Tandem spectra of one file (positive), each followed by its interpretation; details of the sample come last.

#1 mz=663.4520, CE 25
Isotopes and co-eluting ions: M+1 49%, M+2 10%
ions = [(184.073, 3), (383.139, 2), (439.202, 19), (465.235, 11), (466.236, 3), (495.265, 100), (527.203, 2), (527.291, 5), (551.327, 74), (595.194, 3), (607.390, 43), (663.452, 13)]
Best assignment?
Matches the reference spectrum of Tris(2,4-di-tert-butylphenyl)phosphate. Formula C42H63O4P, ion [M+H]+, structure CC(C)(C)c1ccc(OP(=O)(Oc2ccc(C(C)(C)C)cc2C(C)(C)C)Oc2ccc(C(C)(C)C)cc2C(C)(C)C)c(C(C)(C)C)c1. Belongs to Organic phosphoric acids and derivatives. Observed at 2.8 min.
Fragment ions: 663.452 precursor; 607.390 C38H56O4P+ loss of C4H8; 551.327 C34H48O4P+ loss of C8H16; 495.265 C30H40O4P+ loss of C12H24; 439.202 C26H32O4P+

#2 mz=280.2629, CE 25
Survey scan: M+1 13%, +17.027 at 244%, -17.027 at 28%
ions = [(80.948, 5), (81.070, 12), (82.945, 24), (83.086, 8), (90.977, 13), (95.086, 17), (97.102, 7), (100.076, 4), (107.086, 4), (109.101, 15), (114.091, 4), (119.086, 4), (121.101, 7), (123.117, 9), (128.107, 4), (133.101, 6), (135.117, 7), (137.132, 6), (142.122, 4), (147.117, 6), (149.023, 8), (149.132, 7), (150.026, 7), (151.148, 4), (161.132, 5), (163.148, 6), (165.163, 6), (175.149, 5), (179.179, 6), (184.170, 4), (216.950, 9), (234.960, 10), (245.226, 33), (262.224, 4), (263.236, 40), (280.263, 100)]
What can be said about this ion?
Composition C18H34NO+; not identified further. May be an in-source fragment. (p = 1.00). Observed at 2.8 min.
Fragment ions: 280.263 precursor; 263.236 C18H31O+ loss of NH3; 245.226 C18H29+ loss of H2O + NH3; 184.170 C11H22NO+ loss of C7H12; 179.179 C13H23+ loss of C5H11NO; 165.163 C12H21+ loss of C6H13NO; 163.148 C12H19+ loss of C6H15NO; 151.148 C11H19+ loss of C7H15NO; 149.132 C11H17+ loss of C7H17NO; 147.117 C11H15+ loss of C7H19NO; 142.122 C8H16NO+ loss of C10H18; 137.132 C10H17+ loss of C8H17NO; 135.117 C10H15+ loss of C8H19NO; 133.101 C10H13+ loss of C8H21NO; 128.107 C7H14NO+ loss of C11H20; 123.117 C9H15+ loss of C9H19NO; 121.101 C9H13+ loss of C9H21NO; 119.086 C9H11+ loss of C9H23NO; 114.091 C6H12NO+ loss of C12H22; 109.101 C8H13+ loss of C10H21NO; 107.086 C8H11+ loss of C10H23NO; 100.076 C5H10NO+ loss of C13H24; 97.102 C7H13+ loss of C11H21NO; 95.086 C7H11+ loss of C11H23NO; 83.086 C6H11+ loss of C12H23NO; 81.070 C6H9+ loss of C12H25NO

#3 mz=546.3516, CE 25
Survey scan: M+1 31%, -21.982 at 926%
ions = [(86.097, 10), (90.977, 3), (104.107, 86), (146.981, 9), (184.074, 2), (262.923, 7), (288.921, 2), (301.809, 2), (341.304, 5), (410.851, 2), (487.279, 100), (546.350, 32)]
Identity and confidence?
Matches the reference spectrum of LPC 18:0: C26H54NO7P, ion [M+Na]+. Compound class: lysophosphatidylcholine. Observed at 2.8 min.
Fragment ions: 546.350 precursor; 487.279 C23H45NaO7P+ loss of C3H9N; 146.981 C2H5NaO4P+; 104.107 C5H14NO+; 86.097 C5H12N+

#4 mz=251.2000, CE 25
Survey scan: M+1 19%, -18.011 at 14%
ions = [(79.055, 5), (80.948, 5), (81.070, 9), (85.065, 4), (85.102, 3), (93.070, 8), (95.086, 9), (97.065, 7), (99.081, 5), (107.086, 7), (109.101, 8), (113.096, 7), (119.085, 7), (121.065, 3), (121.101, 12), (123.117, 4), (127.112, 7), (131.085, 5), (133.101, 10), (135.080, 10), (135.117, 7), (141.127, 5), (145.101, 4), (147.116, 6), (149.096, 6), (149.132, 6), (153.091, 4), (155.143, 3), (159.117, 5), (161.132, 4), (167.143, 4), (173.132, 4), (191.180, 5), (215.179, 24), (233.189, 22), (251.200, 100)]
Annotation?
Composition C16H27O2+; not identified further. (p = 1.00). Observed at 2.8 min.
Fragment ions: 251.200 precursor; 233.189 C16H25O+ loss of H2O; 215.179 C16H23+ loss of 2 H2O; 191.180 C14H23+ loss of C2H4O2; 173.132 C13H17+ loss of C3H10O2; 167.143 C11H19O+ loss of C5H8O; 161.132 C12H17+ loss of C4H10O2; 155.143 C10H19O+ loss of C6H8O; 153.091 C9H13O2+ loss of C7H14; 149.132 C11H17+ loss of C5H10O2; 149.096 C10H13O+ loss of C6H14O; 147.116 C11H15+ loss of C5H12O2; 141.127 C9H17O+ loss of C7H10O; 135.117 C10H15+ loss of C6H12O2; 135.080 C9H11O+ loss of C7H16O; 133.101 C10H13+ loss of C6H14O2; 131.085 C10H11+ loss of C6H16O2; 127.112 C8H15O+ loss of C8H12O; 123.117 C9H15+ loss of C7H12O2; 121.101 C9H13+ loss of C7H14O2; 121.065 C8H9O+ loss of C8H18O; 119.085 C9H11+ loss of C7H16O2; 113.096 C7H13O+ loss of C9H14O; 109.101 C8H13+ loss of C8H14O2; 107.086 C8H11+ loss of C8H16O2; 99.081 C6H11O+ loss of C10H16O; 97.065 C6H9O+ loss of C10H18O; 95.086 C7H11+ loss of C9H16O2; 93.070 C7H9+ loss of C9H18O2; 85.102 C6H13+ loss of C10H14O2; 85.065 C5H9O+ loss of C11H18O; 81.070 C6H9+ loss of C10H18O2; 79.055 C6H7+ loss of C10H20O2

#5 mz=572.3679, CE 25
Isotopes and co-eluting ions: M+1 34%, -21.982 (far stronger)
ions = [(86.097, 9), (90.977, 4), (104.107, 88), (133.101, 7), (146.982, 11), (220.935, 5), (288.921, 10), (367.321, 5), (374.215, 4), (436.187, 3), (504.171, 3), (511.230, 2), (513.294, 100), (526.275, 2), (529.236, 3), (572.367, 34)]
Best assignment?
C28H56NNaO7P+; most likely C28H56NO7P as [M+Na]+. No structure assigned. Likely class: Glycerophospholipids. (p = 0.95). Observed at 2.8 min.
Fragment ions: 572.367 precursor; 513.294 C25H47NaO7P+ loss of C3H9N; 367.321 C23H43O3+; 146.982 C2H5NaO4P+; 133.101 C10H13+; 104.107 C5H14NO+; 86.097 C5H12N+

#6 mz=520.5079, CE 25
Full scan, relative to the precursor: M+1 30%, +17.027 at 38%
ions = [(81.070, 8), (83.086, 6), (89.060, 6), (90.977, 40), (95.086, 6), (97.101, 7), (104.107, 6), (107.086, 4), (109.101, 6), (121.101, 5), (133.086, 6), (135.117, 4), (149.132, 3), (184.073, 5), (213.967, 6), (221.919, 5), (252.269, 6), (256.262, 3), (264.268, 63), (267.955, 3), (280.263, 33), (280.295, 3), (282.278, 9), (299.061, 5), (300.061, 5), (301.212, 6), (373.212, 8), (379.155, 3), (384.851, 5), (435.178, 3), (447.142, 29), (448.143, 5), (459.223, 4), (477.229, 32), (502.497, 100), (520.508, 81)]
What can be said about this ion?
Composition C34H66NO2+; not identified further. (p = 0.91). Observed at 2.8 min.
Fragment ions: 520.508 precursor; 502.497 C34H64NO+ loss of H2O; 282.278 C18H36NO+; 280.263 C18H34NO+; 264.268 C18H34N+; 252.269 C17H34N+; 135.117 C10H15+; 121.101 C9H13+; 109.101 C8H13+; 104.107 C5H14NO+; 97.101 C7H13+; 95.086 C7H11+; 83.086 C6H11+; 81.070 C6H9+

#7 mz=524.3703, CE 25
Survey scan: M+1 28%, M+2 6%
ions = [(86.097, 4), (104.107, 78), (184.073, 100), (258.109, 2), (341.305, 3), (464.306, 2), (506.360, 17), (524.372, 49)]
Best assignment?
lysophosphatidylcholine; LPC 18:0; C26H54NO7P; [M+H]+. The spectrum gives chain length, not branching or attachment site. Observed at 2.9 min.
Fragment ions: 524.372 precursor; 506.360 C26H53NO6P+ loss of H2O; 184.073 C5H15NO4P+; 104.107 C5H14NO+; 86.097 C5H12N+

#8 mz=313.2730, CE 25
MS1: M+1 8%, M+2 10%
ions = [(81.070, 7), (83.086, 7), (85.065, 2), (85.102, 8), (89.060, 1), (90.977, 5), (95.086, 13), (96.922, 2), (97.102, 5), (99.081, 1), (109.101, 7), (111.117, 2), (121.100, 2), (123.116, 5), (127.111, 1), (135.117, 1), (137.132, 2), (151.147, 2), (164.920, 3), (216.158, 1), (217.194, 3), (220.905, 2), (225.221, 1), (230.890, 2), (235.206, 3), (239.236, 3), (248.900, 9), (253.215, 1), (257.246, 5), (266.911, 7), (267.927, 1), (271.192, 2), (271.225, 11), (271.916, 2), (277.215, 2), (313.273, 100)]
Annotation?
Composition C19H37O3+; not identified further. May be an in-source fragment. (p = 1.00). Observed at 2.9 min.
Fragment ions: 313.273 precursor; 239.236 C16H31O+ loss of C3H6O2; 235.206 C16H27O+ loss of C3H10O2; 225.221 C15H29O+ loss of C4H8O2; 151.147 C11H19+ loss of C8H18O3; 137.132 C10H17+ loss of C9H20O3; 135.117 C10H15+ loss of C9H22O3; 127.111 C8H15O+ loss of C11H22O2; 123.116 C9H15+ loss of C10H22O3; 121.100 C9H13+ loss of C10H24O3; 111.117 C8H15+; 109.101 C8H13+; 99.081 C6H11O+; 97.102 C7H13+; 95.086 C7H11+; 85.102 C6H13+; 85.065 C5H9O+; 83.086 C6H11+; 81.070 C6H9+

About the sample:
Organism: Homo sapiens
Mass spectrometer: ABI Sciex 6600 TripleTOF
Study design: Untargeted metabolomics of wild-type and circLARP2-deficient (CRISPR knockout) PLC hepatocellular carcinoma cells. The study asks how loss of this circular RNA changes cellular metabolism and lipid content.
Material: Cultured cells
Genotype: circLARP2 knockout
Strain: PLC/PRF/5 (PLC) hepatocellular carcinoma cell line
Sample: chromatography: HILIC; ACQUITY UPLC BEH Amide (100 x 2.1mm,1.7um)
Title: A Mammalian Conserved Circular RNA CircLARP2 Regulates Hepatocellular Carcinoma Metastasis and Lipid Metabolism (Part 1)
